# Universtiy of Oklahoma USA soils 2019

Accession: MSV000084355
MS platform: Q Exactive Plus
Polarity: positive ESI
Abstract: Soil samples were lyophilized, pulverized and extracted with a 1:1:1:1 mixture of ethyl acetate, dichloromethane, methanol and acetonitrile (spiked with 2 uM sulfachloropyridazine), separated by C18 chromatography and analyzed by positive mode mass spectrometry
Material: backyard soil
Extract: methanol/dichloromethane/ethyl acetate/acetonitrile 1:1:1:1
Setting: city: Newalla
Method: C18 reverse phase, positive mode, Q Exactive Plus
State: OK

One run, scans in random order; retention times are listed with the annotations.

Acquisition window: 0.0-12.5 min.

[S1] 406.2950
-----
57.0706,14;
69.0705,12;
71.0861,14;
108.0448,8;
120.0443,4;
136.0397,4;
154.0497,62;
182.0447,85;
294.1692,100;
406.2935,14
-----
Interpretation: Likely formula C24H39NO4 ([M+H]+, ion C24H40NO4+). Eluted at 9.1 min.
Structure candidates for C24H39NO4 [M+H]+, most likely first: dioctyl 5-aminobenzene-1,3-dicarboxylate, CCCCCCCCOC(=O)c1cc(N)cc(C(=O)OCCCCCCCC)c1 (0.08) | bis(2-ethylhexyl) 5-aminobenzene-1,3-dicarboxylate, CCCCC(CC)COC(=O)c1cc(N)cc(C(=O)OCC(CC)CCCC)c1 (0.05) | none of these (0.87)
Fragment ions: 57.0706 C4H9+ | 69.0705 C5H9+ | 71.0861 C5H11+ | 108.0448 C6H6NO+ | 120.0443 C7H6NO+ | 136.0397 C7H6NO2+ | 154.0497 C7H8NO3+ | 182.0447 C8H8NO4+ | 294.1692 C16H24NO4+ | 406.2935 C24H40NO4+ (precursor)

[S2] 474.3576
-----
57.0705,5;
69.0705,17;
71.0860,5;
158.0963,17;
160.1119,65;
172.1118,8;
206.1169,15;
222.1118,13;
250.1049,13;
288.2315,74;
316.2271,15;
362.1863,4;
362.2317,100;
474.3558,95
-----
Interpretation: Ion formula C29H48NO4+; adduct and structure open. Eluted at 9.6 min.
Fragment ions: 57.0705 C4H9+ | 69.0705 C5H9+ | 71.0860 C5H11+ | 158.0963 C11H12N+ | 160.1119 C11H14N+ | 172.1118 C12H14N+ | 206.1169 C12H16NO2+ | 222.1118 C12H16NO3+ | 288.2315 C19H30NO+ | 316.2271 C20H30NO2+ | 362.2317 C21H32NO4+ | 474.3558 C29H48NO4+ (precursor)

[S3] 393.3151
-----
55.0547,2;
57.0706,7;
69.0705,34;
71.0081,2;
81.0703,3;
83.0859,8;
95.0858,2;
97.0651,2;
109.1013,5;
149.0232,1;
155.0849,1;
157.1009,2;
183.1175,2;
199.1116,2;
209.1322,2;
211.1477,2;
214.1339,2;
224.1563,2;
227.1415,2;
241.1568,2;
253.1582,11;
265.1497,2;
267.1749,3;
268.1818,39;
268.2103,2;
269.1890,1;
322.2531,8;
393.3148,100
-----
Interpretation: Ion formula C28H41O+; adduct and structure open. Eluted at 9.8 min.
Structure candidates for C28H40O [M+H]+, most likely first: CC(C)C(C)C=CC(C)C1CC=C2C3=C(CCC21C)C1(C)CCC(=O)C=C1CC3 (in silico) (0.10) | none of these (0.90)
Fragment ions: 55.0547 C4H7+ | 57.0706 C4H9+ | 69.0705 C5H9+ | 81.0703 C6H9+ | 83.0859 C6H11+ | 95.0858 C7H11+ | 97.0651 C6H9O+ | 109.1013 C8H13+ | 157.1009 C12H13+ | 183.1175 C14H15+ | 199.1116 C14H15O+ | 209.1322 C16H17+ | 211.1477 C16H19+ | 253.1582 C18H21O+ | 267.1749 C19H23O+ | 268.1818 C19H24O+• | 393.3148 C28H41O+ (precursor)

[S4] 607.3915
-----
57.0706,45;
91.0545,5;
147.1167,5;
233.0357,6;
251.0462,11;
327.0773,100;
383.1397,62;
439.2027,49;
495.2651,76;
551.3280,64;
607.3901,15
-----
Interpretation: Likely formula C38H55O4P ([M+H]+, ion C38H56O4P+). Class: Organic phosphoric acids and derivatives. Eluted at 10.4 min.
Structure candidates for C38H55O4P [M+H]+, most likely first: CC(C)(C)c1ccc(OP(=O)(Oc2ccc(C(C)(C)C)cc2C(C)(C)C)Oc2ccc(C(C)(C)C)cc2C(C)(C)C)cc1 (in silico) (0.15) | (2-tert-butylphenyl) bis(2,4-ditert-butylphenyl) phosphate, CC(C)(C)c1ccc(OP(=O)(Oc2ccccc2C(C)(C)C)Oc2ccc(C(C)(C)C)cc2C(C)(C)C)c(C(C)(C)C)c1 (0.14) | none of these (0.71)
Fragment ions: 57.0706 C4H9+ | 91.0545 C7H7+ | 147.1167 C11H15+ | 233.0357 C12H10O3P+ | 251.0462 C12H12O4P+ | 327.0773 C18H16O4P+ | 383.1397 C22H24O4P+ | 439.2027 C26H32O4P+ | 495.2651 C30H40O4P+ | 551.3280 C34H48O4P+ | 607.3901 C38H56O4P+ (precursor)

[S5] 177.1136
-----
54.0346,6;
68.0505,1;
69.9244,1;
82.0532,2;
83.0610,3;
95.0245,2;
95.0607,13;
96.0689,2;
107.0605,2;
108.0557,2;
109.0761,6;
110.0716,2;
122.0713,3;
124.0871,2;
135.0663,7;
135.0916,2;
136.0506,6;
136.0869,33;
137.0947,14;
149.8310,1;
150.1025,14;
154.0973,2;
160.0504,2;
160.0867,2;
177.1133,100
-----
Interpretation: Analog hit: a known compound | CCc1noc(C2CN=CNC2)n1 | [M+H-H2O]+ | delta +14.0157 | +CH2. That gives C9H13N4+. The link is tentative. Eluted at 12.0 min.
Fragment ions: 54.0346 C3H4N+ | 68.0505 C4H6N+ | 95.0607 C5H7N2+ | 109.0761 C6H9N2+ | 122.0713 C6H8N3+ | 135.0916 C8H11N2+ | 136.0869 C7H10N3+ | 137.0947 C7H11N3+• | 150.1025 C8H12N3+ | 177.1133 C9H13N4+ (precursor)
